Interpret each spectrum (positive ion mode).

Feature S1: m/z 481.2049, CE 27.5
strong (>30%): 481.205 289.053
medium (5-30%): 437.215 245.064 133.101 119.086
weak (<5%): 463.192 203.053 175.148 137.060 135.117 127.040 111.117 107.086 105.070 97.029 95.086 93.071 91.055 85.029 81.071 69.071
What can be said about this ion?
C22H34NaO10+; most likely C22H34O10 as [M+Na]+. No structure assigned.
Peaks: 81.071 = C6H9+ | 95.086 = C7H11+ | 105.070 = C8H9+ | 107.086 = C8H11+ | 119.086 = C9H11+ | 133.101 = C10H13+ | 175.148 = C13H19+ | 245.064 = C8H14NaO7+ | 289.053 = C9H14NaO9+ | 437.215 = C21H34NaO8+ | 481.205 = precursor

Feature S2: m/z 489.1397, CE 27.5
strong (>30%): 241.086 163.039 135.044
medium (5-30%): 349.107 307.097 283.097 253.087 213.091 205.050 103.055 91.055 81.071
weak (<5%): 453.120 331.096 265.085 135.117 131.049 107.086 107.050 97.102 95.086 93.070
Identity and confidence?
C24H25O11+; most likely C24H24O11 as [M+H]+. No structure assigned.
Peaks: 81.071 = C6H9+ | 91.055 = C7H7+ | 93.070 = C7H9+ | 95.086 = C7H11+ | 103.055 = C8H7+ | 107.050 = C7H7O+ | 131.049 = C9H7O+ | 135.044 = C8H7O2+ | 163.039 = C9H7O3+ | 205.050 = C11H9O4+ | 213.091 = C14H13O2+ | 241.086 = C15H13O3+ | 253.087 = C16H13O3+ | 283.097 = C17H15O4+ | 307.097 = C19H15O4+ | 349.107 = C21H17O5+

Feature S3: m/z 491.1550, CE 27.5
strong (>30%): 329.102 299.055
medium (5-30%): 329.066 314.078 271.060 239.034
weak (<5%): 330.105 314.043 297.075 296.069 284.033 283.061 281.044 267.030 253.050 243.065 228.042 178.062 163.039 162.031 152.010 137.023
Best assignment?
C24H27O11+; most likely C24H26O11 as [M+H]+. No structure assigned.
Peaks: 271.060 = C15H11O5+ | 299.055 = C16H11O6+ | 314.078 = C17H14O6+• | 329.066 = C17H13O7+ | 329.102 = C18H17O6+

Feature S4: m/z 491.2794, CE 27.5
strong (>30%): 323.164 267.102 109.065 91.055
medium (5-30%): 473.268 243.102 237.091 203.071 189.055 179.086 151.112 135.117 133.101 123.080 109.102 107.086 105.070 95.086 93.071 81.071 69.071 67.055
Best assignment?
Level 4: C31H39O5+.
Peaks: 67.055 = C5H7+ | 69.071 = C5H9+ | 81.071 = C6H9+ | 91.055 = C7H7+ | 93.071 = C7H9+ | 95.086 = C7H11+ | 105.070 = C8H9+ | 107.086 = C8H11+ | 109.065 = C7H9O+ | 109.102 = C8H13+ | 123.080 = C8H11O+ | 133.101 = C10H13+ | 135.117 = C10H15+ | 151.112 = C10H15O+ | 179.086 = C14H11+ | 189.055 = C11H9O3+ | 203.071 = C12H11O3+ | 237.091 = C16H13O2+ | 243.102 = C15H15O3+ | 267.102 = C17H15O3+ | 323.164 = C21H23O3+

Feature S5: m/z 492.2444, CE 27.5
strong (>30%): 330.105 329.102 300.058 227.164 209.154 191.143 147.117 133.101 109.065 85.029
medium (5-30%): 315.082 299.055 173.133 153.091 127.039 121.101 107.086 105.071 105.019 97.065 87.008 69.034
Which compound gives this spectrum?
C22H38NO11+; most likely C22H34O11 as [M+NH4]+. No structure assigned.
Peaks: 69.034 = C4H5O+ | 85.029 = C4H5O2+ | 87.008 = C3H3O3+ | 97.065 = C6H9O+ | 105.019 = C3H5O4+ | 105.071 = C8H9+ | 107.086 = C8H11+ | 109.065 = C7H9O+ | 121.101 = C9H13+ | 127.039 = C6H7O3+ | 133.101 = C10H13+ | 147.117 = C11H15+ | 153.091 = C9H13O2+ | 173.133 = C13H17+ | 191.143 = C13H19O+ | 209.154 = C13H21O2+ | 227.164 = C13H23O3+

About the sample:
Source given for the study: Amorpha fruticosa
Acquired on: Q Exactive
Title: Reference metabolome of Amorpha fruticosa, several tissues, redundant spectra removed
